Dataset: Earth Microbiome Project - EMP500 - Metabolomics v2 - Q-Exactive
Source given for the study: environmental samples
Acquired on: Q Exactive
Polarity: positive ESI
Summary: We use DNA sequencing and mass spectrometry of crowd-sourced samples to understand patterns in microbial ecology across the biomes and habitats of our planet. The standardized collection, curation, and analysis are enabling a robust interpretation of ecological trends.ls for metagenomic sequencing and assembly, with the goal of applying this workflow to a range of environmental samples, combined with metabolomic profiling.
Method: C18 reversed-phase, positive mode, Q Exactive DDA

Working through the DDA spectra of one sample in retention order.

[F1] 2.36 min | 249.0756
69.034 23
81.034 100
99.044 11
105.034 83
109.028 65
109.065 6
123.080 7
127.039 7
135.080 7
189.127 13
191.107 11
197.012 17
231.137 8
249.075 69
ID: The ion is C13H13O5+. Estimated probability 1.00.
Assigned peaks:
69.034 C4H5O+
81.034 C5H5O+
99.044 C5H7O2+
105.034 C7H5O+
109.028 C6H5O2+
109.065 C7H9O+
127.039 C6H7O3+
135.080 C9H11O+
249.075 precursor
Chance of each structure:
vacciniin, O=C(OCC1OC(O)C(O)C(O)C1O)c1ccccc1 as [M+H-2H2O]+ (0.09)
O=C(OC1COC2C(O)C(O)OC12)c1ccccc1 as [M+H-H2O]+ (0.08)
O=C(OC1C(O)C2COC(O2)C1O)c1ccccc1 as [M+H-H2O]+ (0.07)
O=C(OC1COC2C(=O)COC12)c1ccccc1 as [M+H]+ (0.05)
none of these (0.71)

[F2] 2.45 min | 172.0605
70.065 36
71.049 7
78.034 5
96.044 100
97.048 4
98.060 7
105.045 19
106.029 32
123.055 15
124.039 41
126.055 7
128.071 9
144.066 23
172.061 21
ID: The ion is C7H10NO4+. Estimated probability 0.99.
Assigned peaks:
70.065 C4H8N+
71.049 C4H7O+
78.034 C5H4N+
96.044 C5H6NO+
98.060 C5H8NO+
106.029 C6H4NO+
124.039 C6H6NO2+
126.055 C6H8NO2+
128.071 C6H10NO2+
144.066 C6H10NO3+
172.061 precursor
Chance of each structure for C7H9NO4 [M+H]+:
1-oxaldehydoylpyrrolidine-2-carboxylic acid, O=CC(=O)N1CCCC1C(=O)O (0.13)
2,3,4,5-tetrahydrodipicolinic acid, O=C(O)C1=NC(C(=O)O)CCC1 (0.06)
CC1C(=O)NC2(CO)C(=O)OC12 (0.04)
none of these (0.77)

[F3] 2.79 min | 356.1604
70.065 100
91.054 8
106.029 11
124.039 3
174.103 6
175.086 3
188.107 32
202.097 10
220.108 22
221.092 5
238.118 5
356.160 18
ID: C19H22N3O4+; most likely C19H21N3O4 as [M+H]+. No structure assigned. Estimated probability 0.99.
Assigned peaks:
70.065 C4H8N+
91.054 C7H7+
106.029 C6H4NO+
174.103 C10H12N3+
188.107 C12H14NO+
202.097 C11H12N3O+
220.108 C11H14N3O2+
221.092 C11H13N2O3+
238.118 C11H16N3O3+
356.160 precursor

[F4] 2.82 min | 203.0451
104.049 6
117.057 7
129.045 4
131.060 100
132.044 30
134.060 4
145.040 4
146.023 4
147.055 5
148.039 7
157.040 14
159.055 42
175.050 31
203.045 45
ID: The ion is C10H7N2O3+. Estimated probability 1.00.
Assigned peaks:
104.049 C7H6N+
131.060 C8H7N2+
132.044 C8H6NO+
147.055 C8H7N2O+
148.039 C8H6NO2+
157.040 C9H5N2O+
159.055 C9H7N2O+
175.050 C9H7N2O2+
203.045 precursor
Chance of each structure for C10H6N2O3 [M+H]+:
1,5-dihydro-[1,3]oxazino[5,4-b]indole-2,4-dione, O=c1[nH]c2c([nH]c3ccccc32)c(=O)o1 (0.18)
none of these (0.82)

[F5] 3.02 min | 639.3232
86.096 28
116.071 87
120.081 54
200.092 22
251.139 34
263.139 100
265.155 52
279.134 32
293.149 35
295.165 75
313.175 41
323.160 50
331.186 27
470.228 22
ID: C30H47N4O11+; most likely C30H46N4O11 as [M+H]+. No structure assigned. Class: Carboxylic acids and derivatives. Estimated probability 0.96.
Assigned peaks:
86.096 C5H12N+
116.071 C5H10NO2+
120.081 C8H10N+
200.092 C9H14NO4+
251.139 C13H19N2O3+
263.139 C14H19N2O3+
265.155 C14H21N2O3+
279.134 C14H19N2O4+
293.149 C15H21N2O4+
295.165 C15H23N2O4+
313.175 C15H25N2O5+
323.160 C16H23N2O5+
331.186 C15H27N2O6+
Chance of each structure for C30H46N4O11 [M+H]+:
CC(C)CC(NC(=O)C(NCC(=O)C(O)C(O)C(O)CO)C(C)O)C(=O)NC(Cc1ccccc1)C(=O)N1CCCC1C(=O)O (in silico) (0.18)
none of these (0.82)

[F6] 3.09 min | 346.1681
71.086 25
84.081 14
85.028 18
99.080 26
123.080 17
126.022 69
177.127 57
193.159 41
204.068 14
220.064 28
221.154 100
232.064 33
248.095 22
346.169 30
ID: The ion is C16H28NO5S+. Estimated probability 0.99.
Assigned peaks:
71.086 C5H11+
84.081 C5H10N+
85.028 C4H5O2+
99.080 C6H11O+
123.080 C8H11O+
126.022 C2H8NO3S+
177.127 C12H17O+
193.159 C13H21O+
204.068 C8H14NO3S+
220.064 C8H14NO4S+
221.154 C14H21O2+
232.064 C9H14NO4S+
248.095 C10H18NO4S+
346.169 precursor

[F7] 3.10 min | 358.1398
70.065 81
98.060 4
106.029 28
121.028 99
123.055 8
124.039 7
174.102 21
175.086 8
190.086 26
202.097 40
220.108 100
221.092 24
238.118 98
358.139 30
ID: C18H20N3O5+; most likely C18H19N3O5 as [M+H]+. No structure assigned. Class: Carboxylic acids and derivatives. Estimated probability 0.99.
Assigned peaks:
70.065 C4H8N+
98.060 C5H8NO+
106.029 C6H4NO+
121.028 C7H5O2+
123.055 C6H7N2O+
124.039 C6H6NO2+
174.102 C10H12N3+
175.086 C10H11N2O+
190.086 C11H12NO2+
202.097 C11H12N3O+
220.108 C11H14N3O2+
221.092 C11H13N2O3+
238.118 C11H16N3O3+
358.139 precursor

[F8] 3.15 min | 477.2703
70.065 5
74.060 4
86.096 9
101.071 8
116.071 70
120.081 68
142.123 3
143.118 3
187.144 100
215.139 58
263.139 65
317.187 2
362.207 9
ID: C24H37N4O6+; most likely C24H36N4O6 as [M+H]+. No structure assigned. Class: Polypeptides. Estimated probability 1.00.
Assigned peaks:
70.065 C4H8N+
86.096 C5H12N+
101.071 C4H9N2O+
116.071 C5H10NO2+
120.081 C8H10N+
187.144 C9H19N2O2+
215.139 C10H19N2O3+
263.139 C14H19N2O3+
362.207 C19H28N3O4+
Chance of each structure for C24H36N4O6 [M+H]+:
CCC(C)C(NC(=O)C(N)C(C)O)C(=O)NC(Cc1ccccc1)C(=O)N1CCCC1C(=O)O (in silico) (0.19)
CC(C)CC(NC(=O)C(N)C(C)O)C(=O)NC(Cc1ccccc1)C(=O)N1CCCC1C(=O)O (in silico) (0.03)
none of these (0.78)

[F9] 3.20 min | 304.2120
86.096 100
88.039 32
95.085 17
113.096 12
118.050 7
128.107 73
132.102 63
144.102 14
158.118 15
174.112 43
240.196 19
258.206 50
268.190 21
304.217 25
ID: C15H30NO5+; most likely C15H29NO5 as [M+H]+. No structure assigned. Class: Carboxylic acids and derivatives. Estimated probability 0.96.
Assigned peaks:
86.096 C5H12N+
88.039 C3H6NO2+
95.085 C7H11+
113.096 C7H13O+
118.050 C4H8NO3+
128.107 C7H14NO+
132.102 C6H14NO2+
144.102 C7H14NO2+
158.118 C8H16NO2+
174.112 C8H16NO3+
240.196 C14H26NO2+
258.206 C14H28NO3+
268.190 C15H26NO3+

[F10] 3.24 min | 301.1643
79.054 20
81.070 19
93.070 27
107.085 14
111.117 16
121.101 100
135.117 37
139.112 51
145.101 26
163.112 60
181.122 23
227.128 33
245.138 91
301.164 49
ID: The ion is C15H25O6+. Estimated probability 0.99.
Assigned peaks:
79.054 C6H7+
81.070 C6H9+
93.070 C7H9+
107.085 C8H11+
111.117 C8H15+
135.117 C10H15+
139.112 C9H15O+
145.101 C11H13+
163.112 C11H15O+
181.122 C11H17O2+
227.128 C12H19O4+
245.138 C12H21O5+
301.164 precursor

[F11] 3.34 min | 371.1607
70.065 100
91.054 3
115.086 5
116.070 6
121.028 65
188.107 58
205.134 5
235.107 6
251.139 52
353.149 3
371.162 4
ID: C20H23N2O5+; most likely C20H22N2O5 as [M+H]+. No structure assigned. Estimated probability 0.99.
Assigned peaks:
70.065 C4H8N+
115.086 C5H11N2O+
116.070 C5H10NO2+
121.028 C7H5O2+
188.107 C12H14NO+
205.134 C12H17N2O+
235.107 C12H15N2O3+
251.139 C13H19N2O3+
371.162 precursor

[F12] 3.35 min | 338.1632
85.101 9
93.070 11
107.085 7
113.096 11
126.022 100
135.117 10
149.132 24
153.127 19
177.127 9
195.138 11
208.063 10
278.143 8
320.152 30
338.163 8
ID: Tentative composition C14H28NO6S+. Estimated probability 0.76.
Assigned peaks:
85.101 C6H13+
93.070 C7H9+
107.085 C8H11+
113.096 C7H13O+
126.022 C2H8NO3S+
135.117 C10H15+
149.132 C11H17+
153.127 C10H17O+
177.127 C12H17O+
195.138 C12H19O2+
208.063 C7H14NO4S+
278.143 C12H24NO4S+
320.152 C14H26NO5S+
338.163 precursor

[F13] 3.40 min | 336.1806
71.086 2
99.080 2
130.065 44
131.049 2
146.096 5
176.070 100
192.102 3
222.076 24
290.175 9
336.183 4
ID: C18H26NO5+; most likely C18H25NO5 as [M+H]+. No structure assigned. Class: Carboxylic acids and derivatives. Estimated probability 0.99.
Assigned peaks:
130.065 C9H8N+
146.096 C10H12N+
176.070 C10H10NO2+
222.076 C11H12NO4+
290.175 C17H24NO3+
336.183 precursor
Chance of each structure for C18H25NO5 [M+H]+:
CCCCCC(=O)CC(NC(Cc1ccccc1)C(=O)O)C(=O)O (in silico) (0.17)
none of these (0.83)

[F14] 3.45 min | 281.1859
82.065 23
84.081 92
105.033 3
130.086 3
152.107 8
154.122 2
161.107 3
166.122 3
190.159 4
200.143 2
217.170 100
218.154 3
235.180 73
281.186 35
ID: Tentative composition C15H25N2O3+. Estimated probability 0.62.
Assigned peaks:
82.065 C5H8N+
84.081 C5H10N+
152.107 C9H14NO+
190.159 C13H20N+
217.170 C14H21N2+
235.180 C14H23N2O+
281.186 precursor

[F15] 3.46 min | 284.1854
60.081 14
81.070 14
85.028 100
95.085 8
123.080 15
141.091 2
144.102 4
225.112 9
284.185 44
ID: acylcarnitine; CAR 8:2; C15H25NO4; [M+H]+.
Assigned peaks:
60.081 C3H10N+
81.070 C6H9+
85.028 C4H5O2+
95.085 C7H11+
123.080 C8H11O+
225.112 C12H17O4+
284.185 precursor

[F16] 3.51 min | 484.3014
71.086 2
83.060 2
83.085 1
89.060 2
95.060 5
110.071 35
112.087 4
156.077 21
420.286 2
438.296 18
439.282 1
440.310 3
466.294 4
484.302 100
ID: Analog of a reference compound (CCCCCCCCCCCC(=O)NC(Cc1c[nH]cn1)C(=O)O); mass difference +146.0579, +C6H10O4. Formula C24H41N3O7, [M+H]+. The link is tentative.
Assigned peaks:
71.086 C5H11+
83.060 C4H7N2+
95.060 C5H7N2+
110.071 C5H8N3+
112.087 C5H10N3+
156.077 C6H10N3O2+
438.296 C23H40N3O5+
484.302 precursor

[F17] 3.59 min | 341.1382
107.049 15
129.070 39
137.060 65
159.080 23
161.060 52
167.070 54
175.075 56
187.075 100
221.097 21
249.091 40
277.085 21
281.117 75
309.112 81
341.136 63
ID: Unknown.

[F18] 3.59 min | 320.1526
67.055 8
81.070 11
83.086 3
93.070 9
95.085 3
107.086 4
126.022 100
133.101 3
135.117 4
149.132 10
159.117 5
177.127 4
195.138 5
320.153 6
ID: The ion is C14H26NO5S+. Estimated probability 0.98.
Assigned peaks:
67.055 C5H7+
81.070 C6H9+
93.070 C7H9+
107.086 C8H11+
126.022 C2H8NO3S+
149.132 C11H17+
159.117 C12H15+
177.127 C12H17O+
195.138 C12H19O2+
320.153 precursor

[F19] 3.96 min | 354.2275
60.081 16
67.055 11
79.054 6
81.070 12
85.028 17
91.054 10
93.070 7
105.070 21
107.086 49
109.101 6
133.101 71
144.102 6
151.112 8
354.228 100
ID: The ion is C19H32NO5+. Class: Fatty Acyls. Estimated probability 1.00.
Assigned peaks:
60.081 C3H10N+
67.055 C5H7+
79.054 C6H7+
81.070 C6H9+
85.028 C4H5O2+
91.054 C7H7+
93.070 C7H9+
105.070 C8H9+
107.086 C8H11+
109.101 C8H13+
133.101 C10H13+
144.102 C7H14NO2+
151.112 C10H15O+
354.228 precursor

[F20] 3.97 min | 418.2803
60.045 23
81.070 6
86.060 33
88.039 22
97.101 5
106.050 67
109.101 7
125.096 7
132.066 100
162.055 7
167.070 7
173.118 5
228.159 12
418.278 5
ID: C21H40NO7+; most likely C21H39NO7 as [M+H]+. No structure assigned. Estimated probability 0.97.
Assigned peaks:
60.045 C2H6NO+
81.070 C6H9+
86.060 C4H8NO+
88.039 C3H6NO2+
97.101 C7H13+
106.050 C3H8NO3+
109.101 C8H13+
125.096 C8H13O+
132.066 C5H10NO3+
162.055 C9H8NO2+
167.070 C9H11O3+
173.118 C9H17O3+
228.159 C12H22NO3+
418.278 precursor
